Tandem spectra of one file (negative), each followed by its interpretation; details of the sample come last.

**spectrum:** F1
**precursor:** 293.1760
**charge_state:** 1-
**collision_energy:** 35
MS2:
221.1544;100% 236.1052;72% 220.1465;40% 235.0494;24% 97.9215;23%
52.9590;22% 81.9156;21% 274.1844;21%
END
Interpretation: Composition C17H25O4-; not identified further. Observed at 15.9 min.
Annotated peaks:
- 236.1052 C13H16O4-•
- 221.1544 C14H21O2- (C3H4O2 lost)
- 220.1465 C14H20O2-•

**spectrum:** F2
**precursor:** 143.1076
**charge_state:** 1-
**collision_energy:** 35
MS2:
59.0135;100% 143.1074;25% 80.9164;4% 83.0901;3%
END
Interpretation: Composition C8H15O2-; not identified further. Observed at 15.9 min.
Annotated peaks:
- 143.1074 precursor
- 59.0135 C2H3O2- (C6H12 lost)

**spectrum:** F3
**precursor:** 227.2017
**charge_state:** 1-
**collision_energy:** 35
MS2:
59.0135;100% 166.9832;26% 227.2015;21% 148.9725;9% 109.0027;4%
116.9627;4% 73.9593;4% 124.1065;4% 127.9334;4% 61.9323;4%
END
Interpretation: Ion C14H27O2-, likely [M-H]- of C14H28O2; structure open. Observed at 15.9 min.
Structure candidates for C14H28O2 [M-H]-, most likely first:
- Dodecyl acetate, CCCCCCCCCCCCOC(C)=O: 0.11
- Myristic acid, CCCCCCCCCCCCCC(=O)O: 0.10
- none of these: 0.79
Annotated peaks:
- 227.2015 precursor
- 59.0135 C2H3O2-

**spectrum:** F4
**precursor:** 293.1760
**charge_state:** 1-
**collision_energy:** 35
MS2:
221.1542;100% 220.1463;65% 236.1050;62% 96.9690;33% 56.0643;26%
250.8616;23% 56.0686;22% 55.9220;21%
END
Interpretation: Composition C17H25O4-; not identified further. Observed at 16.0 min.
Annotated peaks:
- 236.1050 C13H16O4-•
- 221.1542 C14H21O2- (C3H4O2 lost)
- 220.1463 C14H20O2-•

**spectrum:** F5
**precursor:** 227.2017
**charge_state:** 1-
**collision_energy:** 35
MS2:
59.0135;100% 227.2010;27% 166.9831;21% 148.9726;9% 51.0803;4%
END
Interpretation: Ion C14H27O2-, likely [M-H]- of C14H28O2; structure open. Observed at 16.0 min.
Structure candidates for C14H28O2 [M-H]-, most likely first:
- Dodecyl acetate, CCCCCCCCCCCCOC(C)=O: 0.11
- Myristic acid, CCCCCCCCCCCCCC(=O)O: 0.10
- none of these: 0.79
Annotated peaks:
- 227.2010 precursor
- 59.0135 C2H3O2-

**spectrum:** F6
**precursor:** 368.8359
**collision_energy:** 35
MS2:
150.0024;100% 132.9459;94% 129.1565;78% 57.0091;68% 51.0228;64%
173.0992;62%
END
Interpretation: No confident match or formula. Observed at 16.0 min.

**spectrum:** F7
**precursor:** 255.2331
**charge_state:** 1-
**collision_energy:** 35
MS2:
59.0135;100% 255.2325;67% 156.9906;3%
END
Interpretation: Composition C16H31O2-; not identified further. Observed at 16.1 min.
Structure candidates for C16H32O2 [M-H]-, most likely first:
- tetradecan-2-yl acetate, CCCCCCCCCCCCC(C)OC(C)=O: 0.08
- Tetradecyl acetate, CCCCCCCCCCCCCCOC(C)=O: 0.07
- tetradecan-7-yl acetate, CCCCCCCC(CCCCCC)OC(C)=O: 0.05
- tetradecan-6-yl acetate, CCCCCCCCC(CCCCC)OC(C)=O: 0.05
- tetradecan-5-yl acetate, CCCCCCCCCC(CCCC)OC(C)=O: 0.03
- none of these: 0.72
Annotated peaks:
- 255.2325 precursor
- 59.0135 C2H3O2-

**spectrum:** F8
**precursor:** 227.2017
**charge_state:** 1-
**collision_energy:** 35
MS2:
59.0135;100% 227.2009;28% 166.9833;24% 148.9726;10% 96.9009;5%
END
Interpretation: Ion C14H27O2-, likely [M-H]- of C14H28O2; structure open. Observed at 16.1 min.
Structure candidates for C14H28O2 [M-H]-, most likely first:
- Dodecyl acetate, CCCCCCCCCCCCOC(C)=O: 0.11
- Myristic acid, CCCCCCCCCCCCCC(=O)O: 0.10
- none of these: 0.79
Annotated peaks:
- 227.2009 precursor
- 59.0135 C2H3O2-

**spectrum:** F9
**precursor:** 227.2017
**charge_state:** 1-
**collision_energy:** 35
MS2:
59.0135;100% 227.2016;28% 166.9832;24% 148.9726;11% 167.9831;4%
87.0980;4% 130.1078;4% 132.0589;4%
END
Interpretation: Ion C14H27O2-, likely [M-H]- of C14H28O2; structure open. Observed at 16.2 min.
Structure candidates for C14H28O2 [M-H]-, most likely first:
- Dodecyl acetate, CCCCCCCCCCCCOC(C)=O: 0.11
- Myristic acid, CCCCCCCCCCCCCC(=O)O: 0.10
- none of these: 0.79
Annotated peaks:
- 227.2016 precursor
- 59.0135 C2H3O2-

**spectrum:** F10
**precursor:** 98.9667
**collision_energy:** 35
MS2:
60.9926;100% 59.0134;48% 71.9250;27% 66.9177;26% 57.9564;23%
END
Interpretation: No annotation. Observed at 16.2 min.

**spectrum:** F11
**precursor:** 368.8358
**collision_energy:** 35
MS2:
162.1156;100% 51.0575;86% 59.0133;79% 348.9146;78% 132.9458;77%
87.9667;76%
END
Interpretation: No annotation. Observed at 16.2 min.

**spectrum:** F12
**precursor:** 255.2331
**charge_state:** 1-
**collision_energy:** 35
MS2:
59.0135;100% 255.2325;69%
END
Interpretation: Composition C16H31O2-; not identified further. Observed at 16.2 min.
Structure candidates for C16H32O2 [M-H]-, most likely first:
- Tetradecyl acetate, CCCCCCCCCCCCCCOC(C)=O: 0.14
- tetradecan-2-yl acetate, CCCCCCCCCCCCC(C)OC(C)=O: 0.04
- tetradecan-7-yl acetate, CCCCCCCC(CCCCCC)OC(C)=O: 0.04
- none of these: 0.78
Annotated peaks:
- 255.2325 precursor
- 59.0135 C2H3O2-

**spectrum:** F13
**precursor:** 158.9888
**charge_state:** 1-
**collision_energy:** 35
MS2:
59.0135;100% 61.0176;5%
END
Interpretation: Unknown. Observed at 16.2 min.

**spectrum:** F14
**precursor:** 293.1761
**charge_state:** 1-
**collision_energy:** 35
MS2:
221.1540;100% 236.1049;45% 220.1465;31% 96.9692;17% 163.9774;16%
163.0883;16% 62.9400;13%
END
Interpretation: Composition C17H25O4-; not identified further. Observed at 16.2 min.
Annotated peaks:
- 236.1049 C13H16O4-•
- 221.1540 C14H21O2- (C3H4O2 lost)
- 220.1465 C14H20O2-•

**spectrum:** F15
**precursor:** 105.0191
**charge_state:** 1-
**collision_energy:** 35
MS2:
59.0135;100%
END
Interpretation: Composition C3H5O4-; not identified further. Observed at 16.3 min.
Annotated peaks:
- 59.0135 C2H3O2- (CH2O2 lost)

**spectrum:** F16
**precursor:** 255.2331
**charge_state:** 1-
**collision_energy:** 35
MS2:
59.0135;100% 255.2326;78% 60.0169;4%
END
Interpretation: Composition C16H31O2-; not identified further. Observed at 16.3 min.
Structure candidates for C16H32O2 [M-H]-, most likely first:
- tetradecan-2-yl acetate, CCCCCCCCCCCCC(C)OC(C)=O: 0.09
- tetradecan-7-yl acetate, CCCCCCCC(CCCCCC)OC(C)=O: 0.07
- Tetradecyl acetate, CCCCCCCCCCCCCCOC(C)=O: 0.07
- tetradecan-6-yl acetate, CCCCCCCCC(CCCCC)OC(C)=O: 0.05
- tetradecan-5-yl acetate, CCCCCCCCCC(CCCC)OC(C)=O: 0.03
- none of these: 0.69
Annotated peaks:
- 255.2326 precursor
- 59.0135 C2H3O2-

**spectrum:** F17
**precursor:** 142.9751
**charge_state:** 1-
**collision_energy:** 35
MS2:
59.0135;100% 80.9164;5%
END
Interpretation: Composition C2H4ClO5-; not identified further. This ion alone may not settle the call. Observed at 16.3 min.

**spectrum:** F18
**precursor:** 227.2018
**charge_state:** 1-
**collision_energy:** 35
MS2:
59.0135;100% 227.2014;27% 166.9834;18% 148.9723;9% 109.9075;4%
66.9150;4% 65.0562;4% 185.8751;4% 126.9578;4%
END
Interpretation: Ion C14H27O2-, likely [M-H]- of C14H28O2; structure open. Class: Fatty Acyls. Observed at 16.4 min.
Structure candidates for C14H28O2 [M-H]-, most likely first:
- Dodecyl acetate, CCCCCCCCCCCCOC(C)=O: 0.11
- Myristic acid, CCCCCCCCCCCCCC(=O)O: 0.10
- none of these: 0.79
Annotated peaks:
- 227.2014 precursor
- 59.0135 C2H3O2-

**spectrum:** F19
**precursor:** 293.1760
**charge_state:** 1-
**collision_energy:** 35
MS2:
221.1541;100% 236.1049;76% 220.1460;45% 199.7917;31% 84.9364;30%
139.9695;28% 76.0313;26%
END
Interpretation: Composition C17H25O4-; not identified further. Observed at 16.4 min.
Annotated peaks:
- 236.1049 C13H16O4-•
- 221.1541 C14H21O2- (C3H4O2 lost)
- 220.1460 C14H20O2-•
- 76.0313 C6H4-•

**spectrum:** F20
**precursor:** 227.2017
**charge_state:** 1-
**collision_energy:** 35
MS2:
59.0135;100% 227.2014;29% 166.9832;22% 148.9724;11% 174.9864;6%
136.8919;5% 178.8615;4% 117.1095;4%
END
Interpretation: Ion C14H27O2-, likely [M-H]- of C14H28O2; structure open. Observed at 16.4 min.
Structure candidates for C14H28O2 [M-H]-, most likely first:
- Dodecyl acetate, CCCCCCCCCCCCOC(C)=O: 0.11
- Myristic acid, CCCCCCCCCCCCCC(=O)O: 0.10
- none of these: 0.79
Annotated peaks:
- 227.2014 precursor
- 59.0135 C2H3O2-

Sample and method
Sample origin: Vibrio cholerae
Acquired on: Thermo Fusion Orbitrap
Strain: N16961 background
Method: hilic neg
Material: bacterial cells
This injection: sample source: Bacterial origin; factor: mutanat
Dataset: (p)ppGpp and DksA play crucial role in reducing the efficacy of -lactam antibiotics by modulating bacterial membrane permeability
